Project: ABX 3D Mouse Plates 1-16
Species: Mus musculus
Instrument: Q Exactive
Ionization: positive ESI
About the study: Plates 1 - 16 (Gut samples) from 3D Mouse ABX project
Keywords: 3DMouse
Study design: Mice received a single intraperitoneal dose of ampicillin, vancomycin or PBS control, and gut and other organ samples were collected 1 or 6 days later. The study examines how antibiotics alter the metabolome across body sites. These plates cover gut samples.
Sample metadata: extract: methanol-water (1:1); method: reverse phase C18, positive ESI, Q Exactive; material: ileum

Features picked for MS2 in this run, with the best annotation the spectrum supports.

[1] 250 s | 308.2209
308.222 (40, C18H30NO3+ precursor), 262.216 (24, C17H28NO+ (loss of CH2O2)), 177.128 (28, C12H17O+), 159.118 (5, C12H15+), 149.133 (29, C11H17+), 135.117 (36, C10H15+), 135.081 (6), 133.101 (13, C10H13+), 132.102 (85, C6H14NO2+), 121.101 (5, C9H13+), 107.086 (18, C8H11+), 95.086 (5, C7H11+), 93.070 (23, C7H9+), 86.097 (100, C5H12N+), 81.070 (7, C6H9+), 79.054 (8, C6H7+), 69.070 (7, C5H9+), 67.054 (3, C5H7+)
Result: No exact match. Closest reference: FA 10:2 amide of leucine ([M+H]+ 282.2064), shifted by +26.0157 (+C2H2). 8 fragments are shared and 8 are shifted. So [M+H]+ of C18H29NO3. Suggests C2H2 more (two carbons and a double bond). The scaffold is a hypothesis.

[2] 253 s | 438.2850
438.287 (82, C24H40NO6+ precursor), 379.213 (5, C21H31O6+ (loss of C3H9N)), 329.958 (4), 306.051 (3), 285.244 (4), 277.181 (45, C17H25O3+), 249.185 (4, C16H25O2+), 163.075 (5, C10H11O2+), 149.060 (4, C9H9O2+), 147.044 (5, C9H7O2+), 144.102 (7, C7H14NO2+), 125.906 (4), 123.118 (4), 123.044 (58, C7H7O2+), 85.029 (100, C4H5O2+), 70.065 (4), 60.081 (21, C3H10N+), 59.050 (6, C3H7O+)
Result: Fragments are those of a acylcarnitine. Mass fits CAR 17:4;O2, C24H39NO6, as [M+H]+.

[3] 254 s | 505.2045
505.205 (45, C24H34NaO10+ precursor), 337.255 (2), 330.175 (11), 329.173 (100, C18H26NaO4+), 199.021 (8, C6H8NaO6+), 163.000 (2), 86.097 (4)
Result: Ion C24H34NaO10+, likely [M+Na]+ of C24H34O10; structure open.

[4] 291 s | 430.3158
430.317 (81, C23H44NO6+ precursor), 351.185 (7), 333.172 (6), 287.222 (31, C16H31O4+), 223.206 (8, C15H27O+), 205.195 (9, C15H25+), 149.133 (3), 144.102 (6, C7H14NO2+), 135.117 (5, C10H15+), 123.117 (3), 121.102 (3), 109.101 (3), 95.086 (7, C7H11+), 86.097 (3), 85.029 (100, C4H5O2+), 83.086 (3), 81.070 (3), 60.081 (19, C3H10N+)
Result: Fragments are those of a acylcarnitine. Mass fits CAR 16:1;O2, C23H43NO6, as [M+H]+. Only the carbons, unsaturation and extra oxygens of the chain are known.

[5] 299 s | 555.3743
547.979 (6), 543.817 (5), 320.954 (6), 306.758 (6), 243.750 (5), 234.255 (5), 232.941 (5), 131.071 (71, C6H11O3+), 103.075 (7, C5H11O2+), 86.097 (7), 85.029 (7, C4H5O2+), 84.081 (5), 72.081 (5), 60.982 (5), 59.050 (100, C3H7O+)
Result: The ion is C27H55O11+. This ion alone may not settle the call.

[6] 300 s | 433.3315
433.331 (18, C27H45O4+ precursor), 407.729 (6), 271.206 (8, C19H27O+), 269.190 (8), 253.194 (11), 236.220 (5), 159.118 (5, C12H15+), 157.101 (6, C12H13+), 147.117 (6, C11H15+), 145.122 (9, C8H17O2+), 133.100 (6, C10H13+), 127.112 (7, C8H15O+), 109.101 (100, C8H13+), 95.086 (11, C7H11+), 81.070 (31, C6H9+), 71.049 (5, C4H7O+), 67.054 (6, C5H7+), 57.034 (7, C3H5O+)
Result: The ion is C27H45O4+. Likely class: Steroids and steroid derivatives.
Ranked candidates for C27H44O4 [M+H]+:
  C=C1CCC(O)CC1=CC=C1CCCC2(C)C1CCC2(O)C(C)(O)CCC(O)C(C)C (6%)
  C=C1CCC(O)CC1=CC=C1CCCC2(C)C1CCC2(O)C(C)(O)CC(O)CC(C)C (6%)
  C=C1C(=CC=C2CCCC3(C)C2CCC3C(C)C(O)CCC(C)(C)O)CC(O)CC1O (4%)
  C=C1CCC(O)CC1=CC=C1CCCC2(C)C1CCC2(O)C(C)(O)CCCC(C)(C)O (3%)
  not listed (81%)

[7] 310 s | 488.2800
211.996 (4), 128.970 (5), 116.071 (100, C5H10NO2+), 101.071 (4), 86.097 (90, C5H12N+), 70.065 (26, C4H8N+)
Result: The ion is C26H43NNaO4S+. This ion alone may not settle the call.

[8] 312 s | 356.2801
356.280 (43, C20H38NO4+ precursor), 297.207 (7, C17H29O4+ (loss of C3H9N)), 144.102 (2), 111.117 (2), 85.029 (100, C4H5O2+), 60.081 (15, C3H10N+)
Result: Lipid: CAR 13:1 (C20H37NO4, [M+H]+). The chain is known only by its carbons and double bonds.

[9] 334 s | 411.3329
411.333 (100, C22H43N4O3+ precursor), 394.309 (10), 352.287 (5), 311.317 (3), 202.965 (3), 175.120 (19), 158.093 (29, C6H12N3O2+), 116.071 (11, C5H10NO2+), 115.087 (11, C5H11N2O+), 112.087 (4, C5H10N3+), 110.962 (3), 98.059 (3), 81.070 (3, C6H9+), 70.066 (19, C4H8N+), 63.094 (2), 60.056 (4)
Result: [M+H]+ of C22H42N4O3. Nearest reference: FA 16:1 amide of arginine; the fit is partial. Compound class: N-acyl amide.

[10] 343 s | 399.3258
399.326 (100, C27H43O2+ precursor), 215.179 (13, C16H23+), 201.164 (10, C15H21+), 161.133 (36, C12H17+), 149.133 (11, C11H17+), 147.117 (24, C11H15+), 135.117 (27, C10H15+), 133.102 (9, C10H13+), 133.061 (11), 123.117 (9, C9H15+), 121.102 (12, C9H13+), 119.085 (9, C9H11+), 109.101 (22, C8H13+), 107.086 (12, C8H11+), 105.070 (9, C8H9+), 95.086 (34, C7H11+), 93.070 (9, C7H9+), 81.070 (14, C6H9+)
Result: Ion C27H43O2+, likely [M+H-2H2O]+ of C27H46O4; structure open. Likely class: Steroids and steroid derivatives.
Ranked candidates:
  3beta,7beta-Dihydroxy-5beta-cholestan-26-oic acid, CC(CCCC(C)C1CCC2C3C(O)CC4CC(O)CCC4(C)C3CCC12C)C(=O)O as [M+H-2H2O]+ (10%)
  3-hydroxy-5-cholestenoic acid, CC(CCCC(C)C1CCC2C3CC=C4CC(O)CCC4(C)C3CCC12C)C(=O)O as [M+H-H2O]+ (10%)
  not listed (80%)

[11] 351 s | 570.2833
386.276 (8), 385.275 (100, C25H37O3+), 184.073 (8, C5H15NO4P+), 159.117 (7, C12H15+), 145.101 (9, C11H13+), 133.101 (16, C10H13+), 131.086 (10, C10H11+), 119.086 (21, C9H11+), 107.086 (16, C8H11+), 105.070 (24, C8H9+), 95.086 (19, C7H11+), 93.070 (33, C7H9+), 91.054 (35, C7H7+), 86.097 (7, C5H12N+), 81.070 (24, C6H9+), 79.055 (25, C6H7+), 67.055 (35, C5H7+), 55.055 (7, C4H7+)
Result: The ion is C28H45NO9P+. Likely class: Glycerophospholipids.

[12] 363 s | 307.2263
307.226 (78, C19H31O3+ precursor), 289.216 (15, C19H29O2+ (loss of H2O)), 251.164 (6, C15H23O3+ (loss of C4H8)), 220.906 (7), 165.128 (100, C11H17O+), 160.835 (3), 137.097 (4, C9H13O+), 119.086 (5, C9H11+), 109.065 (24, C7H9O+), 105.070 (3), 99.080 (3), 95.086 (6, C7H11+), 93.070 (4, C7H9+), 90.977 (3), 81.070 (5, C6H9+), 71.086 (8, C5H11+), 69.070 (3), 66.049 (3)
Result: The ion is C19H31O3+.

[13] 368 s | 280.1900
280.191 (100, C16H26NO3+ precursor), 224.129 (39, C12H18NO3+ (loss of C4H8)), 210.922 (4), 184.073 (4), 149.023 (3, C8H5O3+), 123.117 (5, C9H15+), 121.101 (3, C9H13+), 119.842 (3), 109.101 (19, C8H13+), 104.107 (4, C5H14NO+), 96.089 (3), 95.086 (31, C7H11+), 93.070 (3, C7H9+), 83.086 (3, C6H11+), 81.070 (27, C6H9+), 79.055 (4, C6H7+), 69.070 (4, C5H9+), 67.055 (24, C5H7+)
Result: The ion is C16H26NO3+.

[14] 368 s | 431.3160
431.316 (34, C27H43O4+ precursor), 413.305 (14, C27H41O3+ (loss of H2O)), 395.294 (64, C27H39O2+ (loss of 2 H2O)), 377.287 (16), 367.298 (14), 269.191 (15, C19H25O+), 177.127 (41, C12H17O+), 172.953 (6), 151.076 (100, C9H11O2+), 133.101 (6, C10H13+), 123.117 (7, C9H15+), 109.101 (19, C8H13+), 107.086 (6, C8H11+), 97.101 (8, C7H13+), 97.065 (72, C6H9O+), 95.086 (19, C7H11+), 93.070 (8, C7H9+), 81.070 (6, C6H9+)
Result: The ion is C27H43O4+. Likely class: Steroids and steroid derivatives.

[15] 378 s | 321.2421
321.243 (100, C20H33O3+ precursor), 303.233 (5, C20H31O2+ (loss of H2O)), 265.180 (12, C16H25O3+ (loss of C4H8)), 191.143 (2, C13H19O+), 179.143 (31, C12H19O+), 151.112 (55, C10H15O+), 149.133 (3, C11H17+), 125.013 (2), 123.081 (13, C8H11O+), 121.101 (4, C9H13+), 112.028 (4), 95.086 (3, C7H11+), 81.070 (3, C6H9+), 71.049 (2)
Result: The ion is C20H33O3+.

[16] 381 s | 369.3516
369.352 (100, C27H45+ precursor), 259.242 (9, C19H31+), 203.179 (10, C15H23+), 189.165 (9, C14H21+), 175.148 (10, C13H19+), 163.148 (11, C12H19+), 149.133 (14, C11H17+), 137.133 (11, C10H17+), 135.117 (33, C10H15+), 123.117 (15, C9H15+), 121.101 (27, C9H13+), 119.085 (8, C9H11+), 109.101 (33, C8H13+), 107.086 (8, C8H11+), 95.086 (44, C7H11+), 83.086 (9, C6H11+), 81.070 (36, C6H9+), 69.070 (10, C5H9+)
Result: The ion is C27H45+. Likely class: Steroids and steroid derivatives.

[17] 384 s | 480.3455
480.345 (89, C24H51NO6P+ precursor), 340.295 (6), 339.290 (60, C21H39O3+), 308.294 (7, C20H38NO+), 240.100 (20, C8H19NO5P+), 184.074 (39, C5H15NO4P+), 181.027 (24, C5H10O5P+), 155.010 (6, C3H8O5P+), 126.022 (6), 125.000 (34, C2H6O4P+), 104.107 (100, C5H14NO+), 97.101 (6, C7H13+), 95.085 (7, C7H11+), 88.039 (6, C3H6NO2+), 86.097 (54, C5H12N+), 83.086 (7, C6H11+), 62.061 (20, C2H8NO+), 60.081 (7, C3H10N+)
Result: Ion C24H51NO6P+, likely [M+H]+ of C24H50NO6P; structure open. Likely class: Glycerophospholipids.

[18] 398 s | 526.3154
469.456 (7), 341.305 (100, C21H41O3+), 338.998 (6), 184.074 (6, C5H15NO4P+), 95.086 (6, C7H11+), 85.962 (6), 83.086 (7, C6H11+), 81.070 (10, C6H9+), 71.086 (14, C5H11+), 57.070 (22, C4H9+)
Result: The ion is C24H49NO9P+. Likely class: Glycerophospholipids.

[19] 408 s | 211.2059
160.178 (7), 154.106 (6), 146.974 (12), 119.957 (6), 109.101 (25, C8H13+), 97.102 (8, C7H13+), 95.086 (93, C7H11+), 85.101 (25, C6H13+), 83.865 (6), 83.086 (9, C6H11+), 81.070 (48, C6H9+), 71.086 (69, C5H11+), 69.070 (38, C5H9+), 67.055 (29, C5H7+), 57.070 (100, C4H9+)
Result: The ion is C14H27O+. Likely class: Fatty Acyls.

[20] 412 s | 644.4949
459.281 (11, C20H43O11+), 221.139 (3), 177.113 (18, C8H17O4+), 133.086 (60, C6H13O3+), 89.060 (100, C4H9O2+), 87.044 (10, C4H7O2+)
Result: Ion C32H70NO11+, likely [M+NH4]+ of C32H66O11; structure open. Likely class: Organooxygen compounds.
Ranked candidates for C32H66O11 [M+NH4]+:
  CCCCCCCCCCCCOCCOCCOCCOCCOCCOCCOCCOCCOCCOCCO (37%)
  CC(C)CC(C)CC(CC(C)C)OCCOCCOCCOCCOCCOCCOCCOCCOCCOCCO (6%)
  CCCCCCCCCCC(C)OCCOCCOCCOCCOCCOCCOCCOCCOCCOCCO (in silico) (4%)
  not listed (53%)

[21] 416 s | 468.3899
401.243 (2), 313.331 (4), 296.321 (3), 295.319 (11), 294.315 (3), 283.175 (42, C12H27O7+), 239.151 (2), 190.944 (2), 184.075 (2), 177.113 (17), 133.086 (58), 89.060 (100), 87.044 (2), 75.044 (2), 62.061 (4), 58.999 (2)
Result: Ion C24H54NO7+, likely [M+NH4]+ of C24H50O7; structure open. Likely class: Organooxygen compounds.
Ranked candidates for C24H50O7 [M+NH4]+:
  Hexaethylene glycol monododecyl ether, CCCCCCCCCCCCOCCOCCOCCOCCOCCOCCO (15%)
  CCCCCCCCCCC(C)OCCOCCOCCOCCOCCOCCO (in silico) (5%)
  CCCCCCCC(CCCC)OCCOCCOCCOCCOCCOCCO (4%)
  not listed (76%)

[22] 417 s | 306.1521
306.151 (57, C17H24NO2S+ precursor), 274.127 (66, C16H20NOS+ (loss of CH4O)), 260.164 (14, C16H22NO2+ (loss of CH2S)), 248.109 (8), 218.064 (100, C12H12NOS+ (loss of C5H12O)), 192.048 (54, C10H10NOS+), 185.084 (17, C12H11NO+•), 129.001 (6, C5H5O2S+), 99.126 (6), 57.070 (12, C4H9+)
Result: Formula only (level 4): C17H23NO2S, [M+H]+.

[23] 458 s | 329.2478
329.248 (100, C22H33O2+ precursor), 311.237 (8, C22H31O+ (loss of H2O)), 187.149 (10, C14H19+), 175.148 (10, C13H19+), 161.133 (14, C12H17+), 159.117 (9, C12H15+), 147.117 (9, C11H15+), 135.117 (13, C10H15+), 133.101 (16, C10H13+), 131.086 (11, C10H11+), 121.101 (13, C9H13+), 119.086 (10, C9H11+), 109.101 (8, C8H13+), 107.086 (9, C8H11+), 95.086 (15, C7H11+), 93.070 (15, C7H9+), 81.070 (17, C6H9+), 67.055 (8, C5H7+)
Result: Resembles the [M+H-H2O]+ spectrum of FA 20:4;O (m/z 303.2319); the precursor differs by +C2H2. (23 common, 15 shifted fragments) That gives C22H33O2+. Most simply C2H2 more (two carbons and a double bond), position undetermined. Treat the relationship as a lead only.

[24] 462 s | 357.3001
339.290 (42, C21H39O3+ (loss of H2O)), 265.253 (67, C18H33O+ (loss of C3H8O3)), 247.242 (77, C18H31+), 149.133 (44, C11H17+), 135.117 (89, C10H15+), 121.101 (100, C9H13+), 109.101 (54, C8H13+), 107.086 (38, C8H11+), 97.101 (47, C7H13+), 97.065 (26, C6H9O+), 95.086 (75, C7H11+), 93.070 (29, C7H9+), 83.086 (61, C6H11+), 81.070 (63, C6H9+), 71.086 (32, C5H11+), 69.070 (57, C5H9+), 67.055 (35, C5H7+), 57.070 (35, C4H9+)
Result: C21H40O4, seen as [M+H]+: MG 18:1. Double-bond position and branching are not determined. (monoacylglycerol)

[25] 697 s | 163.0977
163.098 (100, C8H11N4+ precursor), 142.100 (5), 140.082 (9), 136.087 (59, C7H10N3+ (loss of HCN)), 122.072 (83, C6H8N3+ (loss of C2H3N)), 113.963 (5), 97.076 (5, C5H9N2+ (loss of C3H2N2)), 95.061 (6, C5H7N2+ (loss of C3H4N2)), 81.045 (21, C4H5N2+ (loss of C4H6N2)), 80.037 (8), 64.928 (4), 54.034 (52, C3H4N+)
Result: The ion is C8H11N4+.
